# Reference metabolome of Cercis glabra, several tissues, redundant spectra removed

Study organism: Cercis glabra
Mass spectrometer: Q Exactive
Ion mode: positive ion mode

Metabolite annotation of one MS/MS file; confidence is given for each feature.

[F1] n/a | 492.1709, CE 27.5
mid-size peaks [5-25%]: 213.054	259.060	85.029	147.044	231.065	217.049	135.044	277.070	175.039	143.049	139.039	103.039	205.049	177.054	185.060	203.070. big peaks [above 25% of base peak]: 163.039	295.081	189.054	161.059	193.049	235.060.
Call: Likely formula C20H26O13 ([M+NH4]+, ion C20H30NO13+). (p = 0.99).
Annotated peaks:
85.029 = C4H5O2+
103.039 = C4H7O3+
135.044 = C8H7O2+
139.039 = C7H7O3+
143.049 = C10H7O+
147.044 = C9H7O2+
161.059 = C10H9O2+
163.039 = C9H7O3+
175.039 = C10H7O3+
177.054 = C10H9O3+
185.060 = C12H9O2+
189.054 = C11H9O3+
193.049 = C10H9O4+
203.070 = C12H11O3+
205.049 = C11H9O4+
213.054 = C13H9O3+
217.049 = C12H9O4+
231.065 = C13H11O4+
235.060 = C12H11O5+
259.060 = C14H11O5+
295.081 = C14H15O7+

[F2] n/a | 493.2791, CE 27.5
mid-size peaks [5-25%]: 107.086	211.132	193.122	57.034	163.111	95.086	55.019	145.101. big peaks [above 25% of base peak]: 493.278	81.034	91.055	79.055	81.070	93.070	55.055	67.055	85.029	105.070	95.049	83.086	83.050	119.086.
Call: Best ion formula, uncertain: C27H41O8+. (p = 0.81).
Annotated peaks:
55.019 = C3H3O+
55.055 = C4H7+
57.034 = C3H5O+
67.055 = C5H7+
79.055 = C6H7+
81.034 = C5H5O+
81.070 = C6H9+
83.050 = C5H7O+
83.086 = C6H11+
85.029 = C4H5O2+
91.055 = C7H7+
93.070 = C7H9+
95.049 = C6H7O+
95.086 = C7H11+
105.070 = C8H9+
107.086 = C8H11+
119.086 = C9H11+
145.101 = C11H13+
163.111 = C11H15O+
193.122 = C12H17O2+
211.132 = C12H19O3+
493.278 = C27H41O8+ (precursor)

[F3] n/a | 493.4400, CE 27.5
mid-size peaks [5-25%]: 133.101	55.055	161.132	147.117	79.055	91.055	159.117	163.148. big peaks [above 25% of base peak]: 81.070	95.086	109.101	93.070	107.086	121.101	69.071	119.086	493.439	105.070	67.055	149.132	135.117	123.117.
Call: The ion is C35H57O+. Likely class: Prenol lipids. (p = 0.97).
Annotated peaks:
55.055 = C4H7+
67.055 = C5H7+
69.071 = C5H9+
79.055 = C6H7+
81.070 = C6H9+
91.055 = C7H7+
93.070 = C7H9+
95.086 = C7H11+
105.070 = C8H9+
107.086 = C8H11+
109.101 = C8H13+
119.086 = C9H11+
121.101 = C9H13+
123.117 = C9H15+
133.101 = C10H13+
135.117 = C10H15+
147.117 = C11H15+
149.132 = C11H17+
159.117 = C12H15+
161.132 = C12H17+
163.148 = C12H19+
493.439 = C35H57O+ (precursor)

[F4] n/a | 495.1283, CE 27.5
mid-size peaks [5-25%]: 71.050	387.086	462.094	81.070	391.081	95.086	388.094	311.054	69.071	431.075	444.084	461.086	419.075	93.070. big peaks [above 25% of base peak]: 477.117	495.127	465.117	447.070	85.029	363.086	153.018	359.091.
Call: The ion is C26H23O10+. (p = 1.00).
Annotated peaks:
69.071 = C5H9+
71.050 = C4H7O+
81.070 = C6H9+
85.029 = C4H5O2+
93.070 = C7H9+
95.086 = C7H11+
153.018 = C7H5O4+
311.054 = C17H11O6+
359.091 = C22H15O5+
363.086 = C21H15O6+
387.086 = C23H15O6+
388.094 = C23H16O6+•
391.081 = C22H15O7+
419.075 = C23H15O8+ (loss of C3H8O2)
431.075 = C24H15O8+ (loss of C2H8O2)
444.084 = C25H16O8+•
447.070 = C24H15O9+ (loss of C2H8O)
461.086 = C25H17O9+ (loss of CH6O)
462.094 = C25H18O9+•
465.117 = C25H21O9+ (loss of CH2O)
477.117 = C26H21O9+ (loss of H2O)
495.127 = C26H23O10+ (precursor)

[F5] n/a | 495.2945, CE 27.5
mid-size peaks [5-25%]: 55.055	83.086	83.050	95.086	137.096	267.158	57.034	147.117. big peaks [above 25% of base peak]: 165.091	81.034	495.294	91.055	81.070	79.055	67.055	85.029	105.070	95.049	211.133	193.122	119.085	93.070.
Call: Best ion formula, uncertain: C27H43O8+. (p = 0.83).
Annotated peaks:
55.055 = C4H7+
57.034 = C3H5O+
67.055 = C5H7+
79.055 = C6H7+
81.034 = C5H5O+
81.070 = C6H9+
83.050 = C5H7O+
83.086 = C6H11+
85.029 = C4H5O2+
91.055 = C7H7+
93.070 = C7H9+
95.049 = C6H7O+
95.086 = C7H11+
105.070 = C8H9+
119.085 = C9H11+
137.096 = C9H13O+
147.117 = C11H15+
165.091 = C10H13O2+
193.122 = C12H17O2+
211.133 = C12H19O3+
267.158 = C15H23O4+
495.294 = C27H43O8+ (precursor)

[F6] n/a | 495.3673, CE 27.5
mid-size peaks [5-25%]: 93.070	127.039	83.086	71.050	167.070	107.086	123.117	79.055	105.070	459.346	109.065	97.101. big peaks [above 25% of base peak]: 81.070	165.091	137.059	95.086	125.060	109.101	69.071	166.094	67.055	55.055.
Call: Best ion formula, uncertain: C29H51O6+. (p = 0.59).
Annotated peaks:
55.055 = C4H7+
67.055 = C5H7+
69.071 = C5H9+
71.050 = C4H7O+
79.055 = C6H7+
81.070 = C6H9+
83.086 = C6H11+
93.070 = C7H9+
95.086 = C7H11+
97.101 = C7H13+
105.070 = C8H9+
107.086 = C8H11+
109.065 = C7H9O+
109.101 = C8H13+
123.117 = C9H15+
125.060 = C7H9O2+
127.039 = C6H7O3+
137.059 = C8H9O2+
165.091 = C10H13O2+
167.070 = C9H11O3+
459.346 = C29H47O4+ (loss of 2 H2O)

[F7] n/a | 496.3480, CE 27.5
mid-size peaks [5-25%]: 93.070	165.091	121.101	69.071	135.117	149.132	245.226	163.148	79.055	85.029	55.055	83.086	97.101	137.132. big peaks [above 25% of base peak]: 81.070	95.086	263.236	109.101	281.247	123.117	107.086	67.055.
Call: Likely formula C24H46O9 ([M+NH4]+, ion C24H50NO9+). Likely class: Fatty Acyls. (p = 0.98).
Annotated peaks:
55.055 = C4H7+
67.055 = C5H7+
69.071 = C5H9+
79.055 = C6H7+
81.070 = C6H9+
83.086 = C6H11+
85.029 = C4H5O2+
93.070 = C7H9+
95.086 = C7H11+
97.101 = C7H13+
107.086 = C8H11+
109.101 = C8H13+
121.101 = C9H13+
123.117 = C9H15+
135.117 = C10H15+
137.132 = C10H17+
149.132 = C11H17+
163.148 = C12H19+
165.091 = C10H13O2+
245.226 = C18H29+
263.236 = C18H31O+

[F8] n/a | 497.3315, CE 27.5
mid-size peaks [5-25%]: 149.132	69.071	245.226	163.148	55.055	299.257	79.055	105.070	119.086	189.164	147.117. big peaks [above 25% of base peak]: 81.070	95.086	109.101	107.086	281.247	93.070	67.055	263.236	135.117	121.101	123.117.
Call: Likely formula C24H48O10 ([M+H]+, ion C24H49O10+). Likely class: Fatty Acyls. (p = 0.98).
Annotated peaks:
55.055 = C4H7+
67.055 = C5H7+
69.071 = C5H9+
79.055 = C6H7+
81.070 = C6H9+
93.070 = C7H9+
95.086 = C7H11+
105.070 = C8H9+
107.086 = C8H11+
109.101 = C8H13+
119.086 = C9H11+
121.101 = C9H13+
123.117 = C9H15+
135.117 = C10H15+
147.117 = C11H15+
149.132 = C11H17+
163.148 = C12H19+
189.164 = C14H21+
245.226 = C18H29+
263.236 = C18H31O+
299.257 = C18H35O3+

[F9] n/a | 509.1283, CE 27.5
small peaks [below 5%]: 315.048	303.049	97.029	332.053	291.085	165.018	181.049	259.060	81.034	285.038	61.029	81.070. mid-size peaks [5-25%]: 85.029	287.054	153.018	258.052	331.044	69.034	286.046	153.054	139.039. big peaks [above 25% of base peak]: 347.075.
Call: Likely formula C23H24O13 ([M+H]+, ion C23H25O13+). Likely class: Flavonoids. (p = 0.99).
Annotated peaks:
69.034 = C4H5O+
85.029 = C4H5O2+
97.029 = C5H5O2+
139.039 = C7H7O3+
153.018 = C7H5O4+
153.054 = C8H9O3+
287.054 = C15H11O6+
303.049 = C15H11O7+
331.044 = C16H11O8+
347.075 = C17H15O8+
Ranked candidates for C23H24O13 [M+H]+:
Syringetin-3-O-glucoside, COc1cc(-c2oc3cc(O)cc(O)c3c(=O)c2OC2OC(CO)C(O)C(O)C2O)cc(OC)c1O 0.30
something else 0.70

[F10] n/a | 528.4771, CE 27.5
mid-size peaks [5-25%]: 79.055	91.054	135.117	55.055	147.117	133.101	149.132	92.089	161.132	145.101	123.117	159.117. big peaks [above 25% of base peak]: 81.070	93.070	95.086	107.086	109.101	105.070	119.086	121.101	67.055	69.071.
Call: Formula only (level 4): C35H61NO2, [M+H]+.
Annotated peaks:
55.055 = C4H7+
67.055 = C5H7+
69.071 = C5H9+
79.055 = C6H7+
81.070 = C6H9+
91.054 = C7H7+
93.070 = C7H9+
95.086 = C7H11+
105.070 = C8H9+
107.086 = C8H11+
109.101 = C8H13+
119.086 = C9H11+
121.101 = C9H13+
123.117 = C9H15+
133.101 = C10H13+
135.117 = C10H15+
145.101 = C11H13+
147.117 = C11H15+
149.132 = C11H17+
159.117 = C12H15+
161.132 = C12H17+

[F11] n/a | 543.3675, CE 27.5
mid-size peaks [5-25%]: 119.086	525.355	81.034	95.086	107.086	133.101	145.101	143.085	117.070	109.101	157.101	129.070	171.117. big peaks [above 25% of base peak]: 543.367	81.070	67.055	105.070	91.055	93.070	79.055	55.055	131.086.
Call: The ion is C33H51O6+. (p = 0.98).
Annotated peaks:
55.055 = C4H7+
67.055 = C5H7+
79.055 = C6H7+
81.034 = C5H5O+
81.070 = C6H9+
91.055 = C7H7+
93.070 = C7H9+
95.086 = C7H11+
105.070 = C8H9+
107.086 = C8H11+
109.101 = C8H13+
117.070 = C9H9+
119.086 = C9H11+
129.070 = C10H9+
131.086 = C10H11+
133.101 = C10H13+
143.085 = C11H11+
145.101 = C11H13+
157.101 = C12H13+
171.117 = C13H15+
543.367 = C33H51O6+ (precursor)

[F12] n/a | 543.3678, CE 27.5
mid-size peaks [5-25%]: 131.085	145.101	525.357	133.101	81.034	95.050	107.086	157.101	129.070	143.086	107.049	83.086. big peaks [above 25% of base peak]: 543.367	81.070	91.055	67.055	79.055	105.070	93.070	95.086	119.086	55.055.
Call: The ion is C33H51O6+. (p = 0.98).
Annotated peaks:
55.055 = C4H7+
67.055 = C5H7+
79.055 = C6H7+
81.034 = C5H5O+
81.070 = C6H9+
83.086 = C6H11+
91.055 = C7H7+
93.070 = C7H9+
95.050 = C6H7O+
95.086 = C7H11+
105.070 = C8H9+
107.049 = C7H7O+
107.086 = C8H11+
119.086 = C9H11+
129.070 = C10H9+
131.085 = C10H11+
133.101 = C10H13+
143.086 = C11H11+
145.101 = C11H13+
157.101 = C12H13+
525.357 = C33H49O5+ (loss of H2O)
543.367 = C33H51O6+ (precursor)

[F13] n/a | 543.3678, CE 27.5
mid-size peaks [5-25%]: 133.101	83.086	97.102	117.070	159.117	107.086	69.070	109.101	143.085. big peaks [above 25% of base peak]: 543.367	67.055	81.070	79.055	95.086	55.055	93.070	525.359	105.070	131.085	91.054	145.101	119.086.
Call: The ion is C33H51O6+. (p = 0.98).
Annotated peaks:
55.055 = C4H7+
67.055 = C5H7+
69.070 = C5H9+
79.055 = C6H7+
81.070 = C6H9+
83.086 = C6H11+
91.054 = C7H7+
93.070 = C7H9+
95.086 = C7H11+
97.102 = C7H13+
105.070 = C8H9+
107.086 = C8H11+
109.101 = C8H13+
117.070 = C9H9+
119.086 = C9H11+
131.085 = C10H11+
133.101 = C10H13+
143.085 = C11H11+
145.101 = C11H13+
159.117 = C12H15+
525.359 = C33H49O5+ (loss of H2O)
543.367 = C33H51O6+ (precursor)

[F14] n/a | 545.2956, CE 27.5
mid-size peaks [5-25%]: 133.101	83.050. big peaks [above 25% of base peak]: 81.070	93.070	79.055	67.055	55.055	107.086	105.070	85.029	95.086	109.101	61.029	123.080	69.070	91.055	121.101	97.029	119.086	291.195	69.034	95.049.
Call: The ion is C27H45O11+. (p = 0.96).
Annotated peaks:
55.055 = C4H7+
61.029 = C2H5O2+
67.055 = C5H7+
69.034 = C4H5O+
69.070 = C5H9+
79.055 = C6H7+
81.070 = C6H9+
83.050 = C5H7O+
85.029 = C4H5O2+
91.055 = C7H7+
93.070 = C7H9+
95.049 = C6H7O+
95.086 = C7H11+
97.029 = C5H5O2+
105.070 = C8H9+
107.086 = C8H11+
109.101 = C8H13+
119.086 = C9H11+
121.101 = C9H13+
123.080 = C8H11O+
133.101 = C10H13+
291.195 = C18H27O3+

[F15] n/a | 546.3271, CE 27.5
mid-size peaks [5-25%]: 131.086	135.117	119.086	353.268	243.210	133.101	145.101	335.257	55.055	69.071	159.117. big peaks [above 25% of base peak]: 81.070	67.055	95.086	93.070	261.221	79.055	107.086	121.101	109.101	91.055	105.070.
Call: Likely formula C27H44O10 ([M+NH4]+, ion C27H48NO10+). Likely class: Fatty Acyls. (p = 0.99).
Annotated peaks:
55.055 = C4H7+
67.055 = C5H7+
69.071 = C5H9+
79.055 = C6H7+
81.070 = C6H9+
91.055 = C7H7+
93.070 = C7H9+
95.086 = C7H11+
105.070 = C8H9+
107.086 = C8H11+
109.101 = C8H13+
119.086 = C9H11+
121.101 = C9H13+
131.086 = C10H11+
133.101 = C10H13+
135.117 = C10H15+
145.101 = C11H13+
159.117 = C12H15+
243.210 = C18H27+
261.221 = C18H29O+
335.257 = C21H35O3+
353.268 = C21H37O4+
Ranked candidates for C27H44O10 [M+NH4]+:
CCC=CCC=CCC=CCCCCCCCC(=O)OCC(O)COC1OC(C(=O)O)C(O)C(O)C1O (in silico) 0.13
something else 0.87

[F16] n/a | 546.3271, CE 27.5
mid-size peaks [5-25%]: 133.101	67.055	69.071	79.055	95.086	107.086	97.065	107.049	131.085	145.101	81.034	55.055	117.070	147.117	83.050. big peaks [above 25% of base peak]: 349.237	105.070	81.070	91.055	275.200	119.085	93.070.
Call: Likely formula C27H44O10 ([M+NH4]+, ion C27H48NO10+). Likely class: Fatty Acyls. (p = 1.00).
Annotated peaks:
55.055 = C4H7+
67.055 = C5H7+
69.071 = C5H9+
79.055 = C6H7+
81.034 = C5H5O+
81.070 = C6H9+
83.050 = C5H7O+
91.055 = C7H7+
93.070 = C7H9+
95.086 = C7H11+
97.065 = C6H9O+
105.070 = C8H9+
107.049 = C7H7O+
107.086 = C8H11+
117.070 = C9H9+
119.085 = C9H11+
131.085 = C10H11+
133.101 = C10H13+
145.101 = C11H13+
147.117 = C11H15+
275.200 = C18H27O2+
349.237 = C21H33O4+

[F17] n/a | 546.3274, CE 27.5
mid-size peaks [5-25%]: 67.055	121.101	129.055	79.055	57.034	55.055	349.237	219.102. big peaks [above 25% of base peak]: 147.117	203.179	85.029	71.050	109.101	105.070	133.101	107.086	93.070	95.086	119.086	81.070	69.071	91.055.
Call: Likely formula C27H44O10 ([M+NH4]+, ion C27H48NO10+). (p = 0.99).
Annotated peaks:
55.055 = C4H7+
57.034 = C3H5O+
67.055 = C5H7+
69.071 = C5H9+
71.050 = C4H7O+
79.055 = C6H7+
81.070 = C6H9+
85.029 = C4H5O2+
91.055 = C7H7+
93.070 = C7H9+
95.086 = C7H11+
105.070 = C8H9+
107.086 = C8H11+
109.101 = C8H13+
119.086 = C9H11+
121.101 = C9H13+
129.055 = C6H9O3+
133.101 = C10H13+
147.117 = C11H15+
203.179 = C15H23+
219.102 = C13H15O3+
349.237 = C21H33O4+

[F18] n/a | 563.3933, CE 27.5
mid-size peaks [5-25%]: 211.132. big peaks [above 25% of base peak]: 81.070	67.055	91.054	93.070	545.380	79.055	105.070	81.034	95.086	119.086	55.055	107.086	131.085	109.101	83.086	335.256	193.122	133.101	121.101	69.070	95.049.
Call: The ion is C33H55O7+. (p = 0.96).
Annotated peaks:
55.055 = C4H7+
67.055 = C5H7+
69.070 = C5H9+
79.055 = C6H7+
81.034 = C5H5O+
81.070 = C6H9+
83.086 = C6H11+
91.054 = C7H7+
93.070 = C7H9+
95.049 = C6H7O+
95.086 = C7H11+
105.070 = C8H9+
107.086 = C8H11+
109.101 = C8H13+
119.086 = C9H11+
121.101 = C9H13+
131.085 = C10H11+
133.101 = C10H13+
193.122 = C12H17O2+
211.132 = C12H19O3+

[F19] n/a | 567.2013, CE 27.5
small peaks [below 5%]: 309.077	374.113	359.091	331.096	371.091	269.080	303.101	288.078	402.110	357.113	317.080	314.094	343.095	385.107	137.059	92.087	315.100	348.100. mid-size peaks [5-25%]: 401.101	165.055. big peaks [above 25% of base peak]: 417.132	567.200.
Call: Not annotated.

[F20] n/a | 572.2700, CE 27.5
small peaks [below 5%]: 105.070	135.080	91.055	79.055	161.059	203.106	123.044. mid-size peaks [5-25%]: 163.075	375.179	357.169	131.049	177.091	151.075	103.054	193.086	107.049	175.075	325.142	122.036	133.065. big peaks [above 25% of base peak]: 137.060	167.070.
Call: Likely formula C27H38O12 ([M+NH4]+, ion C27H42NO12+). Likely class: Lignan glycosides. (p = 0.97).
Annotated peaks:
103.054 = C8H7+
105.070 = C8H9+
107.049 = C7H7O+
131.049 = C9H7O+
133.065 = C9H9O+
135.080 = C9H11O+
137.060 = C8H9O2+
151.075 = C9H11O2+
163.075 = C10H11O2+
167.070 = C9H11O3+
175.075 = C11H11O2+
177.091 = C11H13O2+
193.086 = C11H13O3+
375.179 = C21H27O6+
Ranked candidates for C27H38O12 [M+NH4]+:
COc1cc(CC(COC2OC(CO)C(O)C(O)C2O)C(CO)Cc2cc(OC)c(O)c(OC)c2)ccc1O (in silico) 0.11
COc1cc(CC(CO)C(COC2OC(CO)C(O)C(O)C2O)Cc2cc(OC)c(O)c(OC)c2)ccc1O (in silico) 0.06
something else 0.83

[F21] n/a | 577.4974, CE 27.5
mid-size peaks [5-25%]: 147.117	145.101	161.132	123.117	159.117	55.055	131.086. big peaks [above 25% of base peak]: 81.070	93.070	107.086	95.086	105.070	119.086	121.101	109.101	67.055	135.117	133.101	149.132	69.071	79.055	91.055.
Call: Best ion formula, uncertain: C40H65O2+. (p = 0.74).
Annotated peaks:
55.055 = C4H7+
67.055 = C5H7+
69.071 = C5H9+
79.055 = C6H7+
81.070 = C6H9+
91.055 = C7H7+
93.070 = C7H9+
95.086 = C7H11+
105.070 = C8H9+
107.086 = C8H11+
109.101 = C8H13+
119.086 = C9H11+
121.101 = C9H13+
123.117 = C9H15+
131.086 = C10H11+
133.101 = C10H13+
135.117 = C10H15+
145.101 = C11H13+
147.117 = C11H15+
149.132 = C11H17+
159.117 = C12H15+
161.132 = C12H17+

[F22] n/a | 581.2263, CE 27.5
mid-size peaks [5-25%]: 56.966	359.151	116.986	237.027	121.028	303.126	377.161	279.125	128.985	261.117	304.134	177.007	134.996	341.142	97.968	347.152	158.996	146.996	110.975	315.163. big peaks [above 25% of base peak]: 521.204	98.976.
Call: Unknown.

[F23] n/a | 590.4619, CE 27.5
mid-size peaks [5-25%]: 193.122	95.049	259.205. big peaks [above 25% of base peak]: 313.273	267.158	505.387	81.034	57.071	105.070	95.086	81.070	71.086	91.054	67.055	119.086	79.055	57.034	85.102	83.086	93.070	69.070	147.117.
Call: Likely formula C32H60O8 ([M+NH4]+, ion C32H64NO8+). (p = 0.93).
Annotated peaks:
57.034 = C3H5O+
57.071 = C4H9+
67.055 = C5H7+
69.070 = C5H9+
71.086 = C5H11+
79.055 = C6H7+
81.034 = C5H5O+
81.070 = C6H9+
83.086 = C6H11+
85.102 = C6H13+
91.054 = C7H7+
93.070 = C7H9+
95.049 = C6H7O+
95.086 = C7H11+
105.070 = C8H9+
119.086 = C9H11+
147.117 = C11H15+
193.122 = C12H17O2+
259.205 = C18H27O+
267.158 = C15H23O4+
313.273 = C19H37O3+
505.387 = C31H53O5+ (loss of CH11NO3)

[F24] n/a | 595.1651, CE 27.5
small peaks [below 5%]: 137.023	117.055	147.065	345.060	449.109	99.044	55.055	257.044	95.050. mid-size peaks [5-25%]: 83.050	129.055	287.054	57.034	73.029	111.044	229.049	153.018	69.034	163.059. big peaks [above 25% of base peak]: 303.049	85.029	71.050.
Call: The ion is C27H31O15+. Likely class: Flavonoids. (p = 1.00).
Annotated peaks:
57.034 = C3H5O+
69.034 = C4H5O+
71.050 = C4H7O+
73.029 = C3H5O2+
83.050 = C5H7O+
85.029 = C4H5O2+
99.044 = C5H7O2+
111.044 = C6H7O2+
117.055 = C5H9O3+
129.055 = C6H9O3+
137.023 = C7H5O3+
147.065 = C6H11O4+
153.018 = C7H5O4+
163.059 = C6H11O5+
229.049 = C13H9O4+
287.054 = C15H11O6+
303.049 = C15H11O7+
345.060 = C17H13O8+
449.109 = C21H21O11+

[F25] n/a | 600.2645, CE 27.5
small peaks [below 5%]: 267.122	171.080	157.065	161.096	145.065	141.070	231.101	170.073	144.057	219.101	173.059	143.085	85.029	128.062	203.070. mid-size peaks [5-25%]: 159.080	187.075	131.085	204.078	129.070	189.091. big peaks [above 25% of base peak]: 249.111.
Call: Likely formula C28H38O13 ([M+NH4]+, ion C28H42NO13+). Likely class: Lignan glycosides. (p = 1.00).
Annotated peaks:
129.070 = C10H9+
131.085 = C10H11+
159.080 = C11H11O+
187.075 = C12H11O2+
189.091 = C12H13O2+
249.111 = C14H17O4+
267.122 = C14H19O5+
Ranked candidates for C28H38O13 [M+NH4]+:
Lyoniresinol 9'-glucoside, COc1cc(C2c3c(cc(OC)c(O)c3OC)CC(CO)C2COC2OC(CO)C(O)C(O)C2O)cc(OC)c1O 0.26
Lyoniresinol 9-glucoside, COc1cc(C2c3c(cc(OC)c(O)c3OC)CC(COC3OC(CO)C(O)C(O)C3O)C2CO)cc(OC)c1O 0.07
something else 0.67
